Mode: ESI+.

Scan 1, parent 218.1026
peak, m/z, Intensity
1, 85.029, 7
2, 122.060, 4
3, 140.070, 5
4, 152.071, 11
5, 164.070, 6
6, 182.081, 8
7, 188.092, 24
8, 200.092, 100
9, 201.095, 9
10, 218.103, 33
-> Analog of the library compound (CCCNC(C=O)C(O)C(O)C(O)CO); mass difference -4.0313, -H4. So [M+H]+ of C9H15NO5. Treat the relationship as a lead only. Observed at 1.4 min.
Annotated peaks: 218.103: precursor; 200.092: C9H14NO4+ loss of H2O; 182.081: C9H12NO3+ loss of 2 H2O; 164.070: C9H10NO2+ loss of 3 H2O; 152.071: C8H10NO2+ loss of CH6O3; 140.070: C7H10NO2+ loss of C2H6O3; 122.060: C7H8NO+ loss of C2H8O4; 85.029: C4H5O2+ loss of C5H11NO3

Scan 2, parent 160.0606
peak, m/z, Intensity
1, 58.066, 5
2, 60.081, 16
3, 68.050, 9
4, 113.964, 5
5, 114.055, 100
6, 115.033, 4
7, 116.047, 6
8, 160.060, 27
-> Ion C6H10NO4+, likely [M+H]+ of C6H9NO4; structure open. Class: Carboxylic acids and derivatives. (p = 0.94). Observed at 1.4 min.
Annotated peaks: 160.060: precursor; 114.055: C5H8NO2+ loss of CH2O2; 68.050: C4H6N+ loss of C2H4O4; 60.081: C3H10N+ loss of C3O4; 58.066: C3H8N+ loss of C3H2O4
Structure candidates for C6H9NO4 [M+H]+, most likely first: O=C(O)C1CCC(C(=O)O)N1 (35%); CC1(C(=O)O)CC(C(=O)O)N1 (in silico) (7%); not listed (58%)

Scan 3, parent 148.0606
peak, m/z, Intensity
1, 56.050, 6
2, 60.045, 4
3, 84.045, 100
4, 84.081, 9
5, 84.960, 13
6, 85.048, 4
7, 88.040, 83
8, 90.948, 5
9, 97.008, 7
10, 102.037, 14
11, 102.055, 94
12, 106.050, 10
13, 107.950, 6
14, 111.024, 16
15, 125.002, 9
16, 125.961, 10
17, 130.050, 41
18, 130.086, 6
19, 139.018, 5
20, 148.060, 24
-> Ion C5H10NO4+, likely [M+H]+ of C5H9NO4; structure open. (p = 0.94). Observed at 1.4 min.
Annotated peaks: 148.060: precursor; 130.050: C5H8NO3+ loss of H2O; 106.050: C3H8NO3+ loss of C2H2O; 102.055: C4H8NO2+ loss of CH2O2; 88.040: C3H6NO2+ loss of C2H4O2; 84.045: C4H6NO+ loss of CH2O2 + H2O; 60.045: C2H6NO+ loss of C3H4O3; 56.050: C3H6N+ loss of C2H4O4
Structure candidates for C5H9NO4 [M+H]+, most likely first: glutamic acid, NC(CCC(=O)O)C(=O)O (45%); N-acetylserine, CC(=O)NC(CO)C(=O)O (8%); not listed (47%)

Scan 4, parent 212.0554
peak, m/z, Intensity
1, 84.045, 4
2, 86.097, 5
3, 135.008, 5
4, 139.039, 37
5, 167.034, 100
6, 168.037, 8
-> Composition C9H10NO5+; not identified further. (p = 1.00). Observed at 1.4 min.
Annotated peaks: 167.034: C8H7O4+ loss of CH3NO; 139.039: C7H7O3+ loss of C2H3NO2; 84.045: C4H6NO+ loss of C5H4O4

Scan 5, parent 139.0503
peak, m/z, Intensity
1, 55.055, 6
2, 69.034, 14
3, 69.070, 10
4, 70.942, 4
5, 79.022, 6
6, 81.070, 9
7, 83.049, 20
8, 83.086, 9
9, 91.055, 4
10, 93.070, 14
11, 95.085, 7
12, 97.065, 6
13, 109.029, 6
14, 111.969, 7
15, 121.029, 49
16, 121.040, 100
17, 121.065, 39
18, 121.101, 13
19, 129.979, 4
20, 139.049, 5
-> Ion C6H7N2O2+, likely [M+H]+ of C6H6N2O2; structure open. (p = 0.90). Observed at 1.5 min.
Annotated peaks: 139.049: precursor; 121.040: C6H5N2O+ loss of H2O; 83.049: C5H7O+ loss of CN2O; 69.034: C4H5O+ loss of C2H2N2O; 55.055: C4H7+ loss of C2N2O2
Structure candidates for C6H6N2O2 [M+H]+, most likely first: Urocanic acid, O=C(O)C=Cc1cnc[nH]1 (11%); Nicoxamat, O=C(NO)c1cccnc1 (6%); 2-aminonicotinic acid, Nc1ncccc1C(=O)O (6%); not listed (77%)

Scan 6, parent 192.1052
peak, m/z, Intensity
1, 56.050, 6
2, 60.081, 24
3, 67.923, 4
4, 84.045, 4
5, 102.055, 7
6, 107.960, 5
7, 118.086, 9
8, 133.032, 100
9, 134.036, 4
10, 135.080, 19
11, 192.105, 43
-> Composition C8H18NO2S+; not identified further. (p = 0.97). Observed at 1.6 min.
Annotated peaks: 192.105: precursor; 133.032: C5H9O2S+ loss of C3H9N; 118.086: C5H12NO2+ loss of C3H6S; 102.055: C4H8NO2+ loss of C4H10S; 84.045: C4H6NO+ loss of C4H12OS; 60.081: C3H10N+ loss of C5H8O2S; 56.050: C3H6N+ loss of C5H12O2S
Structure candidates for C8H18NO2S [M]+, most likely first: [(1S)-1-carboxy-3-methylsulfanylpropyl]-trimethylazanium, CSCCC(C(=O)O)[N+](C)(C)C (48%); not listed (52%)

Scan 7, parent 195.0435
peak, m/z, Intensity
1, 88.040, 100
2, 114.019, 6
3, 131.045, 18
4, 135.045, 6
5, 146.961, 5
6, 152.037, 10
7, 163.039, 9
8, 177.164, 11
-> Ion C5H11N2O4S+, likely [M+H]+ of C5H10N2O4S; structure open. (p = 0.99). Observed at 1.6 min.
Annotated peaks: 152.037: C4H10NO3S+ loss of HNCO; 131.045: C4H7N2O3+ loss of CH4OS; 114.019: C4H4NO3+ loss of CH7NOS; 88.040: C3H6NO2+ loss of C2H5NO2S
Structure candidates for C5H10N2O4S [M+H]+, most likely first: C[S+]([O-])CC(NC(N)=O)C(=O)O (in silico) (23%); not listed (77%)

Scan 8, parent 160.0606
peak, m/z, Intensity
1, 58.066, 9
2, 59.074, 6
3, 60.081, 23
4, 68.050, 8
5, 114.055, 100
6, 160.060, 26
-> Ion C6H10NO4+, likely [M+H]+ of C6H9NO4; structure open. (p = 0.94). Observed at 1.7 min.
Annotated peaks: 160.060: precursor; 114.055: C5H8NO2+ loss of CH2O2; 68.050: C4H6N+ loss of C2H4O4; 60.081: C3H10N+ loss of C3O4; 58.066: C3H8N+ loss of C3H2O4
Structure candidates for C6H9NO4 [M+H]+, most likely first: O=C(O)C1CCC(C(=O)O)N1 (35%); CC1(C(=O)O)CC(C(=O)O)N1 (in silico) (7%); not listed (58%)

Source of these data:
Organism or sample type: Pavona decussata
Acquired on: ThermoTM Q-ExactiveTM mass spectrometer
Preparation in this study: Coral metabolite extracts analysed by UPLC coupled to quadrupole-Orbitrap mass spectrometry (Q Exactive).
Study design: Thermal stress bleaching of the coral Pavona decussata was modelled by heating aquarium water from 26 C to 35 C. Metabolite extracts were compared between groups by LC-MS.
Material: coral
Study: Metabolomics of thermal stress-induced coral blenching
